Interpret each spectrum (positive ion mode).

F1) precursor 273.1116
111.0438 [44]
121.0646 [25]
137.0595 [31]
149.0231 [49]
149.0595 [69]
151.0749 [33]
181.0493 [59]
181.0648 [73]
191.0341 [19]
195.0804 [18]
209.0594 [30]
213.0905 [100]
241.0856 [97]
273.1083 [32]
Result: Ion formula C16H17O4+; adduct and structure open. Confidence 1.00. RT = 368 s.
Annotated peaks: 241.0856 C15H13O3+ (loss of CH4O); 213.0905 C14H13O2+ (loss of C2H4O2); 209.0594 C14H9O2+ (loss of C2H8O2); 195.0804 C14H11O+ (loss of C2H6O3); 191.0341 C10H7O4+ (loss of C6H10); 181.0648 C13H9O+ (loss of C3H8O3); 181.0493 C9H9O4+ (loss of C7H8); 151.0749 C9H11O2+; 149.0595 C9H9O2+; 149.0231 C8H5O3+; 137.0595 C8H9O2+; 121.0646 C8H9O+; 111.0438 C6H7O2+

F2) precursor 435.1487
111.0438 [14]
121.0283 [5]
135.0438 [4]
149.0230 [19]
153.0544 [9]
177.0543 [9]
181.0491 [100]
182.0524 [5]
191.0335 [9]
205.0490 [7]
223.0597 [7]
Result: Likely formula C18H26O12 ([M+H]+, ion C18H27O12+). Confidence 0.99. RT = 369 s.
Annotated peaks: 223.0597 C11H11O5+; 205.0490 C11H9O4+; 191.0335 C10H7O4+; 181.0491 C9H9O4+; 177.0543 C10H9O3+; 153.0544 C8H9O3+; 149.0230 C8H5O3+; 135.0438 C8H7O2+; 121.0283 C7H5O2+; 111.0438 C6H7O2+
Chance of each structure for C18H26O12 [M+H]+: 0.24 COC(=O)CC1C(C(=O)OC)=COC(OC2OC(CO)C(O)C(O)C2O)C1=CCO; 0.76 none of these

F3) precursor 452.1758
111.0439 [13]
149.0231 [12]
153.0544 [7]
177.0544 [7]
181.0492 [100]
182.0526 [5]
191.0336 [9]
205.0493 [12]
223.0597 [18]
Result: Likely formula C18H26O12 ([M+NH4]+, ion C18H30NO12+). Class: Prenol lipids. Confidence 1.00. RT = 372 s.
Annotated peaks: 223.0597 C11H11O5+; 205.0493 C11H9O4+; 191.0336 C10H7O4+; 181.0492 C9H9O4+; 177.0544 C10H9O3+; 153.0544 C8H9O3+; 149.0231 C8H5O3+; 111.0439 C6H7O2+
Chance of each structure for C18H26O12 [M+NH4]+: 0.35 COC(=O)CC1C(C(=O)OC)=COC(OC2OC(CO)C(O)C(O)C2O)C1=CCO; 0.65 none of these

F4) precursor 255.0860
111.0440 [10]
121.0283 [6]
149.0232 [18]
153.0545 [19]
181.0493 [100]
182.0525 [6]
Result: Likely formula C12H14O6 ([M+H]+, ion C12H15O6+). Confidence 0.89. RT = 375 s.
Annotated peaks: 181.0493 C9H9O4+ (loss of C3H6O2); 153.0545 C8H9O3+; 149.0232 C8H5O3+; 121.0283 C7H5O2+; 111.0440 C6H7O2+

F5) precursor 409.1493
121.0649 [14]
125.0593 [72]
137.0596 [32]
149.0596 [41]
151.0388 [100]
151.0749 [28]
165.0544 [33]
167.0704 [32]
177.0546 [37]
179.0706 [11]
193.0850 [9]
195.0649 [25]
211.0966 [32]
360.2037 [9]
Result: Likely formula C20H24O9 ([M+H]+, ion C20H25O9+). Confidence 0.84. RT = 377 s.
Annotated peaks: 211.0966 C11H15O4+; 195.0649 C10H11O4+; 193.0850 C11H13O3+; 179.0706 C10H11O3+; 177.0546 C10H9O3+; 167.0704 C9H11O3+; 165.0544 C9H9O3+; 151.0749 C9H11O2+; 151.0388 C8H7O3+; 149.0596 C9H9O2+; 137.0596 C8H9O2+; 125.0593 C7H9O2+; 121.0649 C8H9O+
Chance of each structure for C20H24O9 [M+H]+: 0.08 COc1cc(C(=O)C(CO)Oc2ccc(C(O)C(O)CO)cc2OC)ccc1O (in silico); 0.03 COc1cc(C(O)C(CO)Oc2c(OC)cc(C(=O)CO)cc2OC)ccc1O; 0.89 none of these

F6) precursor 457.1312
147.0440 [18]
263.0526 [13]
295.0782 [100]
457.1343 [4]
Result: Likely formula C18H26O12 ([M+Na]+, ion C18H26NaO12+). Class: Prenol lipids. Confidence 0.96. RT = 378 s.
Annotated peaks: 457.1343 C18H26NaO12+ precursor; 295.0782 C12H16NaO7+; 263.0526 C11H12NaO6+; 147.0440 C9H7O2+
Chance of each structure for C18H26O12 [M+Na]+: 0.40 COC(=O)CC1C(C(=O)OC)=COC(OC2OC(CO)C(O)C(O)C2O)C1=CCO; 0.60 none of these

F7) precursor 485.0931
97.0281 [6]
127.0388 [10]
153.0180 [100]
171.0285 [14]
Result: Neutral formula C20H20O14 ([M+H]+); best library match [3,4,5-trihydroxy-6-(3,4,5-trihydroxybenzoyl)oxyoxan-2-yl]methyl 3,4,5-trihydroxybenzoate, SMILES O=C(OCC1OC(OC(=O)c2cc(O)c(O)c(O)c2)C(O)C(O)C1O)c1cc(O)c(O)c(O)c1. Isomers are not excluded. RT = 386 s.
Annotated peaks: 171.0285 C7H7O5+; 153.0180 C7H5O4+; 127.0388 C6H7O3+; 97.0281 C5H5O2+

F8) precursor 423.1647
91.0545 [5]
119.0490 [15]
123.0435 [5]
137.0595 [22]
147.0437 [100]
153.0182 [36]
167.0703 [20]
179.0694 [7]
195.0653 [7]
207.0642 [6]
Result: Likely formula C21H26O9 ([M+H]+, ion C21H27O9+). Confidence 0.75. RT = 389 s.
Annotated peaks: 207.0642 C11H11O4+; 195.0653 C10H11O4+; 179.0694 C10H11O3+; 167.0703 C9H11O3+; 153.0182 C7H5O4+; 147.0437 C9H7O2+; 137.0595 C8H9O2+; 123.0435 C7H7O2+; 119.0490 C8H7O+; 91.0545 C7H7+

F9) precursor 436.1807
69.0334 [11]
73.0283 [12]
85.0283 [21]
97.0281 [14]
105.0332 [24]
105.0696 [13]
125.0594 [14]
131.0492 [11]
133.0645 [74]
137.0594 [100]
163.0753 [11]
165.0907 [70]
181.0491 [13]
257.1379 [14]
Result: Tentative composition C18H30NO11+. Confidence 0.63. RT = 394 s.
Annotated peaks: 257.1379 C13H21O5+; 181.0491 C9H9O4+; 165.0907 C10H13O2+; 163.0753 C10H11O2+; 137.0594 C8H9O2+; 133.0645 C9H9O+; 131.0492 C9H7O+; 125.0594 C7H9O2+; 105.0696 C8H9+; 105.0332 C7H5O+; 97.0281 C5H5O2+; 85.0283 C4H5O2+; 73.0283 C3H5O2+; 69.0334 C4H5O+

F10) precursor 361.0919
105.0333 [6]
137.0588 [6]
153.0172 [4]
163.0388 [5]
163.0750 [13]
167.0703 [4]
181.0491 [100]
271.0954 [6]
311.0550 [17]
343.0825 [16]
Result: Ion formula C18H17O8+; adduct and structure open. Confidence 1.00. RT = 398 s.
Annotated peaks: 311.0550 C17H11O6+ (loss of CH6O2); 271.0954 C16H15O4+ (loss of C2H2O4); 181.0491 C9H9O4+; 167.0703 C9H11O3+; 163.0750 C10H11O2+; 163.0388 C9H7O3+; 153.0172 C7H5O4+; 137.0588 C8H9O2+; 105.0333 C7H5O+

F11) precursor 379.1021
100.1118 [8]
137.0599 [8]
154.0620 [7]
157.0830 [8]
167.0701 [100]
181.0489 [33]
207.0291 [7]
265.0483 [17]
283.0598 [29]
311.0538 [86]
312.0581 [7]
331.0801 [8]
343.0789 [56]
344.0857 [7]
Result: Likely formula C18H18O9 ([M+H]+, ion C18H19O9+). Confidence 0.98. RT = 400 s.
Annotated peaks: 331.0801 C17H15O7+ (loss of CH4O2); 311.0538 C17H11O6+ (loss of CH8O3); 283.0598 C16H11O5+ (loss of C2H8O4); 265.0483 C16H9O4+; 207.0291 C10H7O5+; 181.0489 C9H9O4+; 167.0701 C9H11O3+; 137.0599 C8H9O2+

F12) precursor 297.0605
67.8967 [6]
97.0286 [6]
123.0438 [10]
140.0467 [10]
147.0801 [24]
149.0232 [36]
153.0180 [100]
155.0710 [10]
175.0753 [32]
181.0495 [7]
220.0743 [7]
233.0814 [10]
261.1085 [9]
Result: Tentative composition C13H13O8+. Confidence 0.84. RT = 400 s.
Annotated peaks: 181.0495 C9H9O4+; 175.0753 C11H11O2+; 153.0180 C7H5O4+; 149.0232 C8H5O3+; 147.0801 C10H11O+; 123.0438 C7H7O2+; 97.0286 C5H5O2+

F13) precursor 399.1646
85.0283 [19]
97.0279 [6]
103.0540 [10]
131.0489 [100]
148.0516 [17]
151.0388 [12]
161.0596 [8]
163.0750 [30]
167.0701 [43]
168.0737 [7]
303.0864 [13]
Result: Ion formula C19H27O9+; adduct and structure open. Confidence 0.94. RT = 401 s.
Annotated peaks: 303.0864 C16H15O6+ (loss of C3H12O3); 167.0701 C9H11O3+; 163.0750 C10H11O2+; 161.0596 C10H9O2+; 151.0388 C8H7O3+; 148.0516 C9H8O2+•; 131.0489 C9H7O+; 103.0540 C8H7+; 97.0279 C5H5O2+; 85.0283 C4H5O2+

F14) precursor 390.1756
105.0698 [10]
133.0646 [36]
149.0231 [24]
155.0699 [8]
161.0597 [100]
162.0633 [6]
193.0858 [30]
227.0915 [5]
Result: Likely formula C17H24O9 ([M+NH4]+, ion C17H28NO9+). Confidence 0.96. RT = 402 s.
Annotated peaks: 227.0915 C11H15O5+; 193.0858 C11H13O3+; 161.0597 C10H9O2+; 155.0699 C8H11O3+; 149.0231 C8H5O3+; 133.0646 C9H9O+; 105.0698 C8H9+
Chance of each structure for C17H24O9 [M+NH4]+: 0.14 Syringin, COc1cc(C=CCO)cc(OC)c1OC1OC(CO)C(O)C(O)C1O; 0.86 none of these

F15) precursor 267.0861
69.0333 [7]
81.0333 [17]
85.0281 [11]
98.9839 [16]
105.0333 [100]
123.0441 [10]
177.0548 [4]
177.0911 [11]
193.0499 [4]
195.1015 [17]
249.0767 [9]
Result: Ion formula C13H15O6+; adduct and structure open. Class: Benzene and substituted derivatives. Confidence 1.00. RT = 403 s.
Annotated peaks: 195.1015 C11H15O3+ (loss of C2O3); 193.0499 C10H9O4+ (loss of C3H6O2); 177.0911 C11H13O2+ (loss of C2H2O4); 177.0548 C10H9O3+ (loss of C3H6O3); 123.0441 C7H7O2+; 105.0333 C7H5O+; 85.0281 C4H5O2+; 81.0333 C5H5O+; 69.0333 C4H5O+
Chance of each structure: 0.38 vacciniin, O=C(OCC1OC(O)C(O)C(O)C1O)c1ccccc1 as [M+H-H2O]+; 0.04 O=C(OC1C(CO)OC(O)C(O)C1O)c1ccccc1 as [M+H-H2O]+; 0.03 O=C(OC1C(O)C2COC(O2)C1O)c1ccccc1 as [M+H]+; 0.03 O=C(OC1C2OCC(O2)C(O)C1O)c1ccccc1 as [M+H]+; 0.03 O=C(OC1C2COC(O2)C(O)C1O)c1ccccc1 as [M+H]+; 0.49 none of these

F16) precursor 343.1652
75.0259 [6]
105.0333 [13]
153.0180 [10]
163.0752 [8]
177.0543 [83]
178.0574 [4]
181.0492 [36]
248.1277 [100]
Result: Likely formula C19H22N2O4 ([M+H]+, ion C19H23N2O4+). Confidence 0.94. RT = 405 s.
Annotated peaks: 248.1277 C14H18NO3+ (loss of C5H5NO); 181.0492 C9H9O4+; 177.0543 C10H9O3+; 163.0752 C10H11O2+; 153.0180 C7H5O4+; 105.0333 C7H5O+

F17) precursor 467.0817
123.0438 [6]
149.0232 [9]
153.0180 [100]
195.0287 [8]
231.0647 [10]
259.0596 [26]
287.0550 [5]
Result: Tentative composition C20H19O13+. Confidence 0.87. RT = 408 s.
Annotated peaks: 287.0550 C15H11O6+; 259.0596 C14H11O5+; 231.0647 C13H11O4+; 195.0287 C9H7O5+; 153.0180 C7H5O4+; 149.0232 C8H5O3+; 123.0438 C7H7O2+

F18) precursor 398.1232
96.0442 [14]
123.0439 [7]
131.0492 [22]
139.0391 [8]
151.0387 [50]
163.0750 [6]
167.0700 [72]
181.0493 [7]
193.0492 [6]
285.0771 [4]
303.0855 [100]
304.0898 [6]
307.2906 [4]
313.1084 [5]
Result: Tentative composition C21H20NO7+. Another ion of the same compound would help confirm this. Confidence 0.66. RT = 409 s.
Annotated peaks: 303.0855 C16H15O6+ (loss of C5H5NO); 193.0492 C10H9O4+; 181.0493 C9H9O4+; 167.0700 C9H11O3+; 163.0750 C10H11O2+; 151.0387 C8H7O3+; 139.0391 C7H7O3+; 131.0492 C9H7O+; 123.0439 C7H7O2+; 96.0442 C5H6NO+

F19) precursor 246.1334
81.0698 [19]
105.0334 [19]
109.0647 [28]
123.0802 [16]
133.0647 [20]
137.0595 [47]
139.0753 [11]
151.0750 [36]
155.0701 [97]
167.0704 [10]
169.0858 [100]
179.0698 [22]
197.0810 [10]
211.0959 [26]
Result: Likely formula C11H16O5 ([M+NH4]+, ion C11H20NO5+). Confidence 0.99. RT = 409 s.
Annotated peaks: 211.0959 C11H15O4+ (loss of H2O + NH3); 197.0810 C10H13O4+ (loss of CH7NO); 179.0698 C10H11O3+ (loss of CH9NO2); 169.0858 C9H13O3+ (loss of C2H7NO2); 167.0704 C9H11O3+ (loss of C2H9NO2); 155.0701 C8H11O3+ (loss of C3H9NO2); 151.0750 C9H11O2+ (loss of C2H9NO3); 139.0753 C8H11O2+; 137.0595 C8H9O2+; 133.0647 C9H9O+; 123.0802 C8H11O+; 109.0647 C7H9O+; 105.0334 C7H5O+; 81.0698 C6H9+

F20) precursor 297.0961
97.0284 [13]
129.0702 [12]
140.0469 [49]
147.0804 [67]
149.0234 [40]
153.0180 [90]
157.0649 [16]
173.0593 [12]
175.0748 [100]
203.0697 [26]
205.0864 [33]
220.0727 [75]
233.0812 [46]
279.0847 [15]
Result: Tentative composition C14H17O7+. Confidence 0.81. RT = 410 s.
Annotated peaks: 233.0812 C13H13O4+ (loss of CH2O2 + H2O); 220.0727 C12H12O4+•; 205.0864 C12H13O3+ (loss of C2H4O4); 203.0697 C12H11O3+ (loss of C2H6O4); 175.0748 C11H11O2+; 173.0593 C11H9O2+; 157.0649 C11H9O+; 153.0180 C7H5O4+; 149.0234 C8H5O3+; 147.0804 C10H11O+; 140.0469 C7H8O3+•; 129.0702 C10H9+; 97.0284 C5H5O2+

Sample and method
Organisms in the study include: Bacteria, Fungi
Instrument: Q Exactive Plus
Method: reverse phase LC-MS/MS, Q Exactive Plus
Material: wood shavings extract
Project: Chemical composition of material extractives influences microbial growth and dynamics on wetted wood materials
